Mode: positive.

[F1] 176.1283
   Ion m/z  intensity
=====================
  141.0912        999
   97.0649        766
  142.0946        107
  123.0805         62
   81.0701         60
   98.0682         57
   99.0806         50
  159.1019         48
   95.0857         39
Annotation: Likely formula C8H14O3 ([M+NH4]+, ion C8H18NO3+). tR 1.1 min.
Peak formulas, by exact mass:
m/z 81.0701 C6H9+ (loss of C2H9NO3)
m/z 97.0649 C6H9O+ (loss of C2H9NO2)
m/z 99.0806 C6H11O+ (loss of C2H7NO2)
m/z 141.0912 C8H13O2+ (loss of H2O + NH3)
m/z 159.1019 C8H15O3+ (loss of NH3)

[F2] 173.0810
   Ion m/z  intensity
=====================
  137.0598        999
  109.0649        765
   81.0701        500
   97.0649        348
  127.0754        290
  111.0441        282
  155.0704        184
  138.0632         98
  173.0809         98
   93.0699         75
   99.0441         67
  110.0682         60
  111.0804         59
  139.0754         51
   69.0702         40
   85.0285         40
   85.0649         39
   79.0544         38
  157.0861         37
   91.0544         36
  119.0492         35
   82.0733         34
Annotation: The ion is C8H13O4+. tR 1.2 min.
Peak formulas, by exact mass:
m/z 69.0702 C5H9+ (loss of C3H4O4)
m/z 81.0701 C6H9+ (loss of C2H4O4)
m/z 85.0285 C4H5O2+ (loss of C4H8O2)
m/z 93.0699 C7H9+ (loss of CH4O4)
m/z 97.0649 C6H9O+ (loss of C2H4O3)
m/z 99.0441 C5H7O2+ (loss of C3H6O2)
m/z 109.0649 C7H9O+ (loss of CH2O2 + H2O)
m/z 111.0441 C6H7O2+ (loss of C2H6O2)
m/z 111.0804 C7H11O+ (loss of CH2O3)
m/z 127.0754 C7H11O2+ (loss of CH2O2)
m/z 137.0598 C8H9O2+ (loss of 2 H2O)
m/z 155.0704 C8H11O3+ (loss of H2O)
m/z 173.0809 C8H13O4+ precursor

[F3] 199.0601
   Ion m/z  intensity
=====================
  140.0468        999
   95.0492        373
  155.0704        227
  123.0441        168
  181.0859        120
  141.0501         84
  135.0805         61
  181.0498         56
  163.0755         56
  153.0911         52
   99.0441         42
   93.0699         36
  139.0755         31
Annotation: Neutral formula C9H10O5 ([M+H]+); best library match Syringic acid, SMILES O(C)c1cc(C(=O)O)cc(OC)c1O. (Benzene and substituted derivatives). tR 1.2 min.
Peak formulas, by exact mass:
m/z 95.0492 C6H7O+ (loss of C3H4O4)
m/z 123.0441 C7H7O2+ (loss of C2H4O3)
m/z 140.0468 C7H8O3+•
m/z 155.0704 C8H11O3+ (loss of CO2)
m/z 181.0498 C9H9O4+ (loss of H2O)

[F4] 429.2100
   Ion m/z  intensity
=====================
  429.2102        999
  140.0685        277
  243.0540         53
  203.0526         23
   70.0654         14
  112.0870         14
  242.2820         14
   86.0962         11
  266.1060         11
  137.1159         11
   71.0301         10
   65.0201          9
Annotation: Unknown. tR 1.1 min.

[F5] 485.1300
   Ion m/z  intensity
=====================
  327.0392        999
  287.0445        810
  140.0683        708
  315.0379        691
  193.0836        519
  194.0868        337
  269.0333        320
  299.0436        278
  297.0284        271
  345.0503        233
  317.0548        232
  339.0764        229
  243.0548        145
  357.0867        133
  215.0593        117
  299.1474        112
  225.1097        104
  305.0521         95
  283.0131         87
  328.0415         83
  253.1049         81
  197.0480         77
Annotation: Unassigned. tR 1.2 min.

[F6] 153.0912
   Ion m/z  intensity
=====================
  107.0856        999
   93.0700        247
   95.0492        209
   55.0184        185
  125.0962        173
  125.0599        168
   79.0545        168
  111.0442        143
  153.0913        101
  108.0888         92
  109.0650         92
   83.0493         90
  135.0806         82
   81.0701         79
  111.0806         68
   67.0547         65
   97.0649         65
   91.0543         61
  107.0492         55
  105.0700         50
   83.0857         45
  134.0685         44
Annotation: The ion is C9H13O2+. tR 1.1 min.
Peak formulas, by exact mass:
m/z 55.0184 C3H3O+ (loss of C6H10O)
m/z 67.0547 C5H7+ (loss of C4H6O2)
m/z 79.0545 C6H7+ (loss of C3H6O2)
m/z 81.0701 C6H9+ (loss of C3H4O2)
m/z 83.0493 C5H7O+ (loss of C4H6O)
m/z 83.0857 C6H11+ (loss of C3H2O2)
m/z 91.0543 C7H7+ (loss of C2H6O2)
m/z 93.0700 C7H9+ (loss of C2H4O2)
m/z 95.0492 C6H7O+ (loss of C3H6O)
m/z 97.0649 C6H9O+ (loss of C3H4O)
m/z 105.0700 C8H9+ (loss of CH4O2)
m/z 107.0492 C7H7O+ (loss of C2H6O)
m/z 107.0856 C8H11+ (loss of CH2O2)
m/z 109.0650 C7H9O+ (loss of C2H4O)
m/z 111.0442 C6H7O2+ (loss of C3H6)
m/z 111.0806 C7H11O+ (loss of C2H2O)
m/z 125.0599 C7H9O2+ (loss of C2H4)
m/z 153.0913 C9H13O2+ precursor

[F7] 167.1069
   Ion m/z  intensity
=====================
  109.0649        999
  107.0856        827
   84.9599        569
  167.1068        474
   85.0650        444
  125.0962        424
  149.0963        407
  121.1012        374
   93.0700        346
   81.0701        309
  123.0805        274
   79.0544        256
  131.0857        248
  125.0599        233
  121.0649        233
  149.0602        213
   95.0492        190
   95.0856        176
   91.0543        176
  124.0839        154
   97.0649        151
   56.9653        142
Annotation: The ion is C10H15O2+. tR 1.2 min.
Peak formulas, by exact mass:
m/z 79.0544 C6H7+ (loss of C4H8O2)
m/z 81.0701 C6H9+ (loss of C4H6O2)
m/z 85.0650 C5H9O+ (loss of C5H6O)
m/z 91.0543 C7H7+ (loss of C3H8O2)
m/z 93.0700 C7H9+ (loss of C3H6O2)
m/z 95.0492 C6H7O+ (loss of C4H8O)
m/z 95.0856 C7H11+ (loss of C3H4O2)
m/z 97.0649 C6H9O+ (loss of C4H6O)
m/z 107.0856 C8H11+ (loss of C2H4O2)
m/z 109.0649 C7H9O+ (loss of C3H6O)
m/z 121.0649 C8H9O+ (loss of C2H6O)
m/z 125.0599 C7H9O2+ (loss of C3H6)
m/z 131.0857 C10H11+ (loss of 2 H2O)
m/z 167.1068 C10H15O2+ precursor

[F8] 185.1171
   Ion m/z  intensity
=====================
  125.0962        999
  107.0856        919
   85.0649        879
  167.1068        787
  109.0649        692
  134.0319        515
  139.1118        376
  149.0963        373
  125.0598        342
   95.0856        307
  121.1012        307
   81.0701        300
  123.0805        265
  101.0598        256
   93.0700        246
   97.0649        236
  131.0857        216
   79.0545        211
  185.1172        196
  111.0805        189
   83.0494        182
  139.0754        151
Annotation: The ion is C10H17O3+. tR 1.3 min.
Peak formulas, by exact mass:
m/z 79.0545 C6H7+ (loss of C4H10O3)
m/z 81.0701 C6H9+ (loss of C4H8O3)
m/z 83.0494 C5H7O+ (loss of C5H10O2)
m/z 85.0649 C5H9O+ (loss of C5H8O2)
m/z 93.0700 C7H9+ (loss of C3H8O3)
m/z 95.0856 C7H11+ (loss of C3H6O3)
m/z 97.0649 C6H9O+ (loss of C4H8O2)
m/z 101.0598 C5H9O2+ (loss of C5H8O)
m/z 107.0856 C8H11+ (loss of C2H6O3)
m/z 109.0649 C7H9O+ (loss of C3H8O2)
m/z 111.0805 C7H11O+ (loss of C3H6O2)
m/z 125.0598 C7H9O2+ (loss of C3H8O)
m/z 131.0857 C10H11+ (loss of 3 H2O)
m/z 139.0754 C8H11O2+ (loss of C2H6O)
m/z 139.1118 C9H15O+ (loss of CH2O2)
m/z 167.1068 C10H15O2+ (loss of H2O)
m/z 185.1172 C10H17O3+ precursor

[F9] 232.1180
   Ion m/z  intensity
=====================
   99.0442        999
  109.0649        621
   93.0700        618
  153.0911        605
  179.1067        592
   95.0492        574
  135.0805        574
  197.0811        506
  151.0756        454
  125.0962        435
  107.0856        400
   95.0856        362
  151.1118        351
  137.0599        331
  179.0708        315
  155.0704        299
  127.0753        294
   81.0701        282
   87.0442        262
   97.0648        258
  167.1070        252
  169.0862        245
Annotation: Likely formula C10H14O5 ([M+NH4]+, ion C10H18NO5+). tR 1.3 min.
Peak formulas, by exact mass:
m/z 81.0701 C6H9+ (loss of C4H9NO5)
m/z 87.0442 C4H7O2+ (loss of C6H11NO3)
m/z 93.0700 C7H9+ (loss of C3H9NO5)
m/z 95.0492 C6H7O+ (loss of C4H11NO4)
m/z 95.0856 C7H11+ (loss of C3H7NO5)
m/z 97.0648 C6H9O+ (loss of C4H9NO4)
m/z 99.0442 C5H7O2+ (loss of C5H11NO3)
m/z 107.0856 C8H11+ (loss of C2H7NO5)
m/z 109.0649 C7H9O+ (loss of C3H9NO4)
m/z 127.0753 C7H11O2+ (loss of C3H7NO3)
m/z 137.0599 C8H9O2+ (loss of C2H9NO3)
m/z 151.0756 C9H11O2+ (loss of CH7NO3)
m/z 153.0911 C9H13O2+ (loss of CH5NO3)
m/z 155.0704 C8H11O3+ (loss of C2H7NO2)
m/z 169.0862 C9H13O3+ (loss of CH5NO2)
m/z 179.0708 C10H11O3+ (loss of 2 H2O + NH3)
m/z 197.0811 C10H13O4+ (loss of H2O + NH3)

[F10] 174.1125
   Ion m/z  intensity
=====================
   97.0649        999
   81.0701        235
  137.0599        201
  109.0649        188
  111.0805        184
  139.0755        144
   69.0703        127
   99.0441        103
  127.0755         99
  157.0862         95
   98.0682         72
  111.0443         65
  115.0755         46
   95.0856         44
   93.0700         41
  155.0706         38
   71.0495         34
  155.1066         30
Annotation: Likely formula C8H12O3 ([M+NH4]+, ion C8H16NO3+). tR 1.2 min.
Peak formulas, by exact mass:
m/z 69.0703 C5H9+ (loss of C3H7NO3)
m/z 81.0701 C6H9+ (loss of C2H7NO3)
m/z 93.0700 C7H9+ (loss of CH7NO3)
m/z 95.0856 C7H11+ (loss of CH5NO3)
m/z 97.0649 C6H9O+ (loss of C2H7NO2)
m/z 99.0441 C5H7O2+ (loss of C3H9NO)
m/z 109.0649 C7H9O+ (loss of CH7NO2)
m/z 111.0443 C6H7O2+ (loss of C2H9NO)
m/z 111.0805 C7H11O+ (loss of CH5NO2)
m/z 115.0755 C6H11O2+ (loss of C2H5NO)
m/z 127.0755 C7H11O2+ (loss of CH5NO)
m/z 139.0755 C8H11O2+ (loss of H2O + NH3)
m/z 157.0862 C8H13O3+ (loss of NH3)

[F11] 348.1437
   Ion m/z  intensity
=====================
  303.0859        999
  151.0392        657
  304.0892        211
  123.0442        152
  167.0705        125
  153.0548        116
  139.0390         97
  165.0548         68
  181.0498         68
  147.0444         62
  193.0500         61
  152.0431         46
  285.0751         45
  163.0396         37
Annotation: The ion is C18H22NO6+. Likely class: Flavonoids. tR 1.2 min.
Peak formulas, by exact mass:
m/z 123.0442 C7H7O2+
m/z 139.0390 C7H7O3+
m/z 147.0444 C9H7O2+
m/z 151.0392 C8H7O3+ (loss of C10H15NO3)
m/z 153.0548 C8H9O3+ (loss of C10H13NO3)
m/z 165.0548 C9H9O3+ (loss of C9H13NO3)
m/z 167.0705 C9H11O3+ (loss of C9H11NO3)
m/z 181.0498 C9H9O4+ (loss of C9H13NO2)
m/z 193.0500 C10H9O4+ (loss of C8H13NO2)
m/z 285.0751 C16H13O5+ (loss of C2H9NO)
m/z 303.0859 C16H15O6+ (loss of C2H7N)

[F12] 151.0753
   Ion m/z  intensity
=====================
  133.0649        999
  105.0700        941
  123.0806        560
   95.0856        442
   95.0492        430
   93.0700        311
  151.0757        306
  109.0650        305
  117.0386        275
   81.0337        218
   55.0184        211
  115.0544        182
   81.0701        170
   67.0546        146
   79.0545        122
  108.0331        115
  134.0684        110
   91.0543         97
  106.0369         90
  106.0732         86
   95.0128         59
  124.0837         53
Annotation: The ion is C9H11O2+. tR 1.1 min.
Peak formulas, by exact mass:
m/z 55.0184 C3H3O+ (loss of C6H8O)
m/z 67.0546 C5H7+ (loss of C4H4O2)
m/z 79.0545 C6H7+ (loss of C3H4O2)
m/z 81.0337 C5H5O+ (loss of C4H6O)
m/z 81.0701 C6H9+ (loss of C3H2O2)
m/z 91.0543 C7H7+ (loss of C2H4O2)
m/z 93.0700 C7H9+ (loss of C2H2O2)
m/z 95.0128 C5H3O2+ (loss of C4H8)
m/z 95.0492 C6H7O+ (loss of C3H4O)
m/z 95.0856 C7H11+ (loss of C2O2)
m/z 105.0700 C8H9+ (loss of CH2O2)
m/z 109.0650 C7H9O+ (loss of C2H2O)
m/z 115.0544 C9H7+ (loss of 2 H2O)
m/z 133.0649 C9H9O+ (loss of H2O)
m/z 151.0757 C9H11O2+ precursor

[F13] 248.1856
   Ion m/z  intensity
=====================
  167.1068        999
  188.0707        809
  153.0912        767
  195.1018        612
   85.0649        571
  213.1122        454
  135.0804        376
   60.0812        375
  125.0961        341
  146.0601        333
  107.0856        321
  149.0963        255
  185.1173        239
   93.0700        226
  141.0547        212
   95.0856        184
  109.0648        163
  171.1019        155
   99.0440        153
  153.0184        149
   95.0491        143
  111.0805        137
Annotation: The ion is C12H26NO4+. tR 1.3 min.
Peak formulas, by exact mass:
m/z 85.0649 C5H9O+ (loss of C7H17NO3)
m/z 93.0700 C7H9+ (loss of C5H17NO4)
m/z 95.0491 C6H7O+ (loss of C6H19NO3)
m/z 95.0856 C7H11+ (loss of C5H15NO4)
m/z 99.0440 C5H7O2+ (loss of C7H19NO2)
m/z 107.0856 C8H11+ (loss of C4H15NO4)
m/z 109.0648 C7H9O+ (loss of C5H17NO3)
m/z 111.0805 C7H11O+ (loss of C5H15NO3)
m/z 153.0912 C9H13O2+ (loss of C3H13NO2)
m/z 167.1068 C10H15O2+ (loss of C2H11NO2)
m/z 171.1019 C9H15O3+ (loss of C3H11NO)
m/z 185.1173 C10H17O3+ (loss of C2H9NO)

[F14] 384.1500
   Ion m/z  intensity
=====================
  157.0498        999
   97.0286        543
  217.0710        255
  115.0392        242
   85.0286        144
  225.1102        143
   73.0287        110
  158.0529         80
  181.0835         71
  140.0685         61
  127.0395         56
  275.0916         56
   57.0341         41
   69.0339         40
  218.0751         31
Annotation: Likely formula C14H22O11 ([M+NH4]+, ion C14H26NO11+). Likely class: Organooxygen compounds. tR 1.1 min.
Peak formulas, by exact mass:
m/z 57.0341 C3H5O+
m/z 73.0287 C3H5O2+
m/z 85.0286 C4H5O2+
m/z 97.0286 C5H5O2+
m/z 115.0392 C5H7O3+
m/z 127.0395 C6H7O3+
m/z 157.0498 C7H9O4+
m/z 217.0710 C9H13O6+ (loss of C5H13NO5)

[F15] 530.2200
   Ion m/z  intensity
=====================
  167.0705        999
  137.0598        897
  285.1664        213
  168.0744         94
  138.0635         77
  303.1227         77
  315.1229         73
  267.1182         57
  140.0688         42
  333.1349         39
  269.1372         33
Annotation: Likely formula C24H32O12 ([M+NH4]+, ion C24H36NO12+). tR 1.1 min.
Peak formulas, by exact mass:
m/z 137.0598 C8H9O2+
m/z 167.0705 C9H11O3+
m/z 267.1182 C21H15+
m/z 303.1227 C17H19O5+

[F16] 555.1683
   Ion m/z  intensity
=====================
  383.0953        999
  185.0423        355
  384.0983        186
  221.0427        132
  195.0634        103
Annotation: No annotation. tR 1.2 min.

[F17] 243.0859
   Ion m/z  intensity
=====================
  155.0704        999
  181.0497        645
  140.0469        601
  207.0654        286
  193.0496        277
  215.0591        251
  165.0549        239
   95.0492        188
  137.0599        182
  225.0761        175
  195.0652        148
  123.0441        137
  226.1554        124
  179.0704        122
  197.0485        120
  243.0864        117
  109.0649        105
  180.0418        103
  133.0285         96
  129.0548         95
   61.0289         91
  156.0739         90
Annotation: Likely formula C11H14O6 ([M+H]+, ion C11H15O6+). Likely class: Organooxygen compounds. tR 1.1 min.
Structure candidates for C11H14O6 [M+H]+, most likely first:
2,3-dihydroxy-1-(4-hydroxy-3,5-dimethoxyphenyl)propan-1-one, COc1cc(C(=O)C(O)CO)cc(OC)c1O, p=0.48
methyl 2-hydroxy-2-(4-hydroxy-3,5-dimethoxyphenyl)acetate, COC(=O)C(O)c1cc(OC)c(O)c(OC)c1, p=0.04
something else, p=0.48
Peak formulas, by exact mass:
m/z 61.0289 C2H5O2+ (loss of C9H10O4)
m/z 95.0492 C6H7O+ (loss of C5H8O5)
m/z 109.0649 C7H9O+ (loss of C4H6O5)
m/z 123.0441 C7H7O2+ (loss of C4H8O4)
m/z 129.0548 C6H9O3+ (loss of C5H6O3)
m/z 133.0285 C8H5O2+ (loss of C3H10O4)
m/z 137.0599 C8H9O2+ (loss of C3H6O4)
m/z 140.0469 C7H8O3+•
m/z 155.0704 C8H11O3+ (loss of C3H4O3)
m/z 165.0549 C9H9O3+ (loss of C2H6O3)
m/z 179.0704 C10H11O3+ (loss of CH2O2 + H2O)
m/z 180.0418 C9H8O4+•
m/z 181.0497 C9H9O4+ (loss of C2H6O2)
m/z 193.0496 C10H9O4+ (loss of CH6O2)
m/z 195.0652 C10H11O4+ (loss of CH4O2)
m/z 207.0654 C11H11O4+ (loss of 2 H2O)
m/z 225.0761 C11H13O5+ (loss of H2O)
m/z 243.0864 C11H15O6+ precursor

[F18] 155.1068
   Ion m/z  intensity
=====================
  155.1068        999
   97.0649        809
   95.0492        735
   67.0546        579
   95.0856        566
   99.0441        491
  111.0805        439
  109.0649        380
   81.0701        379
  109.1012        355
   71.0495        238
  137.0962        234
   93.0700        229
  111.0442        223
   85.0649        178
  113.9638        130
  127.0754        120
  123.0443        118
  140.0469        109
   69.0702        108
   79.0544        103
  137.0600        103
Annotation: The ion is C9H15O2+. tR 1.3 min.
Peak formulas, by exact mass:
m/z 67.0546 C5H7+ (loss of C4H8O2)
m/z 69.0702 C5H9+ (loss of C4H6O2)
m/z 71.0495 C4H7O+ (loss of C5H8O)
m/z 79.0544 C6H7+ (loss of C3H8O2)
m/z 81.0701 C6H9+ (loss of C3H6O2)
m/z 85.0649 C5H9O+ (loss of C4H6O)
m/z 93.0700 C7H9+ (loss of C2H6O2)
m/z 95.0492 C6H7O+ (loss of C3H8O)
m/z 95.0856 C7H11+ (loss of C2H4O2)
m/z 97.0649 C6H9O+ (loss of C3H6O)
m/z 99.0441 C5H7O2+ (loss of C4H8)
m/z 109.0649 C7H9O+ (loss of C2H6O)
m/z 109.1012 C8H13+ (loss of CH2O2)
m/z 111.0442 C6H7O2+ (loss of C3H8)
m/z 111.0805 C7H11O+ (loss of C2H4O)
m/z 127.0754 C7H11O2+ (loss of C2H4)
m/z 137.0962 C9H13O+ (loss of H2O)
m/z 155.1068 C9H15O2+ precursor

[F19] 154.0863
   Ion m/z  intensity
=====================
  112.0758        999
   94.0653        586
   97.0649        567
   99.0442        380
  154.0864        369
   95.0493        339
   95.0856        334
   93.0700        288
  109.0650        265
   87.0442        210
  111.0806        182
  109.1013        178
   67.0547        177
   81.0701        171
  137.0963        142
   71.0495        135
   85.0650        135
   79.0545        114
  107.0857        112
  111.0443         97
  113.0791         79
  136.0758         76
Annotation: The ion is C8H12NO2+. tR 1.0 min.
Peak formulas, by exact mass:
m/z 67.0547 C5H7+ (loss of C3H5NO2)
m/z 71.0495 C4H7O+ (loss of C4H5NO)
m/z 79.0545 C6H7+ (loss of C2H5NO2)
m/z 81.0701 C6H9+ (loss of C2H3NO2)
m/z 85.0650 C5H9O+ (loss of C3H3NO)
m/z 87.0442 C4H7O2+ (loss of C4H5N)
m/z 93.0700 C7H9+ (loss of CH3NO2)
m/z 94.0653 C6H8N+ (loss of C2H4O2)
m/z 95.0493 C6H7O+ (loss of C2H5NO)
m/z 95.0856 C7H11+ (loss of CHNO2)
m/z 97.0649 C6H9O+ (loss of C2H3NO)
m/z 99.0442 C5H7O2+ (loss of C3H5N)
m/z 109.0650 C7H9O+ (loss of CH3NO)
m/z 111.0443 C6H7O2+ (loss of C2H5N)
m/z 111.0806 C7H11O+ (loss of HNCO)
m/z 112.0758 C6H10NO+ (loss of C2H2O)
m/z 136.0758 C8H10NO+ (loss of H2O)
m/z 154.0864 C8H12NO2+ precursor

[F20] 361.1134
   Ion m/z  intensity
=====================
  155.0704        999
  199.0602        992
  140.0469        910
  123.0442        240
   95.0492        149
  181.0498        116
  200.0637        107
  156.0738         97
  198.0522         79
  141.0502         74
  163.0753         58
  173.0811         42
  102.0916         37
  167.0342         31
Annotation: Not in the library, but it fragments like 1-O-(3,4,5-Trimethoxybenzoyl)-b-D-glucopyranoside (COc1cc(C(=O)OC2OC(CO)C(O)C(O)C2O)cc(OC)c1OC) offset by -14.0157 = -CH2. Formula C15H20O10, [M+H]+. Most simply one CH2 fewer (demethylated form or lower homolog), position undetermined. Treat the relationship as a lead only. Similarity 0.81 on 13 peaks. tR 1.2 min.
Peak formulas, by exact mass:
m/z 95.0492 C6H7O+
m/z 123.0442 C7H7O2+
m/z 140.0469 C7H8O3+•
m/z 155.0704 C8H11O3+
m/z 181.0498 C9H9O4+ (loss of C6H12O6)
m/z 199.0602 C9H11O5+ (loss of C6H10O5)

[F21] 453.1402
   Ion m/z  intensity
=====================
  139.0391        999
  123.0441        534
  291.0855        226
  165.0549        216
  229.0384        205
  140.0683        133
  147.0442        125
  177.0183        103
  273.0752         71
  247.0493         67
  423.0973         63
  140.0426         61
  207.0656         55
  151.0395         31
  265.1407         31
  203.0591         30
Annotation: Likely formula C21H24O11 ([M+H]+, ion C21H25O11+). tR 1.2 min.
Structure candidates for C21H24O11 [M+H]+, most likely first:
Catechin 7-O-glucopyranoside, OCC1OC(Oc2cc(O)c3c(c2)OC(c2ccc(O)c(O)c2)C(O)C3)C(O)C(O)C1O, p=0.50
Catechin-5-O-glucoside, OCC1OC(Oc2cc(O)cc3c2CC(O)C(c2ccc(O)c(O)c2)O3)C(O)C(O)C1O, p=0.17
Catechin 4'-O-glucopyranoside, OCC1OC(Oc2ccc(C3Oc4cc(O)cc(O)c4CC3O)cc2O)C(O)C(O)C1O, p=0.07
Catechin 3'-glucoside, OCC1OC(Oc2cc(C3Oc4cc(O)cc(O)c4CC3O)ccc2O)C(O)C(O)C1O, p=0.05
something else, p=0.21
Peak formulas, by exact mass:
m/z 123.0441 C7H7O2+
m/z 139.0391 C7H7O3+
m/z 147.0442 C9H7O2+
m/z 165.0549 C9H9O3+
m/z 177.0183 C9H5O4+
m/z 207.0656 C11H11O4+
m/z 273.0752 C15H13O5+ (loss of C6H12O6)
m/z 291.0855 C15H15O6+ (loss of C6H10O5)

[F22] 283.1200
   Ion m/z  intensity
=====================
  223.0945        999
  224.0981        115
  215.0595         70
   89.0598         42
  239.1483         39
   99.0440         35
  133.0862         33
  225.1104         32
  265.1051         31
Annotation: No annotation. tR 1.1 min.

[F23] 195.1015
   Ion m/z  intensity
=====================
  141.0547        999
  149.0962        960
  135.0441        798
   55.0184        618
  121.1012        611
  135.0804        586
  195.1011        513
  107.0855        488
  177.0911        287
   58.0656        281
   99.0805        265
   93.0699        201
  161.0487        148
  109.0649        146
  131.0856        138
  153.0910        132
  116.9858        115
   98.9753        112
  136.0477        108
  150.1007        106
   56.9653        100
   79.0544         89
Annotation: The ion is C11H15O3+. tR 1.3 min.
Peak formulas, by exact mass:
m/z 55.0184 C3H3O+ (loss of C8H12O2)
m/z 79.0544 C6H7+ (loss of C5H8O3)
m/z 93.0699 C7H9+ (loss of C4H6O3)
m/z 99.0805 C6H11O+ (loss of C5H4O2)
m/z 107.0855 C8H11+ (loss of C3H4O3)
m/z 109.0649 C7H9O+ (loss of C4H6O2)
m/z 131.0856 C10H11+ (loss of CH2O2 + H2O)
m/z 135.0441 C8H7O2+ (loss of C3H8O)
m/z 141.0547 C7H9O3+ (loss of C4H6)
m/z 153.0910 C9H13O2+ (loss of C2H2O)
m/z 177.0911 C11H13O2+ (loss of H2O)
m/z 195.1011 C11H15O3+ precursor

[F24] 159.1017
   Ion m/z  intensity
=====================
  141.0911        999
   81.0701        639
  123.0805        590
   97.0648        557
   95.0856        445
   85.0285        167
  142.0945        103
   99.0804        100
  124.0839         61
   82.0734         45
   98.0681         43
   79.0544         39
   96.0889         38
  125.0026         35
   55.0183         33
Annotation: Likely formula C8H14O3 ([M+H]+, ion C8H15O3+). tR 1.3 min.
Peak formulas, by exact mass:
m/z 81.0701 C6H9+ (loss of C2H6O3)
m/z 85.0285 C4H5O2+ (loss of C4H10O)
m/z 95.0856 C7H11+ (loss of CH2O2 + H2O)
m/z 97.0648 C6H9O+ (loss of C2H6O2)
m/z 99.0804 C6H11O+ (loss of C2H4O2)
m/z 141.0911 C8H13O2+ (loss of H2O)

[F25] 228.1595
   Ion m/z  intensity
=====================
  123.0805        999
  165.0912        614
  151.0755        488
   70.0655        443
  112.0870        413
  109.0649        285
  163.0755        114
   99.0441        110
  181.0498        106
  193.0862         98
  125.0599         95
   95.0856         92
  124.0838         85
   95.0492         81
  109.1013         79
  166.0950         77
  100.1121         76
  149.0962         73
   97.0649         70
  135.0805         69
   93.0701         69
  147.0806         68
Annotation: The ion is C12H22NO3+. tR 1.3 min.
Peak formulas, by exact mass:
m/z 93.0701 C7H9+ (loss of C5H13NO3)
m/z 95.0492 C6H7O+ (loss of C6H15NO2)
m/z 95.0856 C7H11+ (loss of C5H11NO3)
m/z 97.0649 C6H9O+ (loss of C6H13NO2)
m/z 99.0441 C5H7O2+ (loss of C7H15NO)
m/z 109.0649 C7H9O+ (loss of C5H13NO2)
m/z 109.1013 C8H13+ (loss of C4H9NO3)
m/z 125.0599 C7H9O2+ (loss of C5H13NO)
m/z 147.0806 C10H11O+ (loss of C2H11NO2)
m/z 151.0755 C9H11O2+ (loss of C3H11NO)
m/z 165.0912 C10H13O2+ (loss of C2H9NO)

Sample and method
Organism: Homo sapiens
Instrument: Q Exactive
Method: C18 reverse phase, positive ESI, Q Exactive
Extract: ethanol-water (9:1)
Material: oral cavity swab
Time: day 3
Keywords: SEED, untargeted metabolomics, fecal
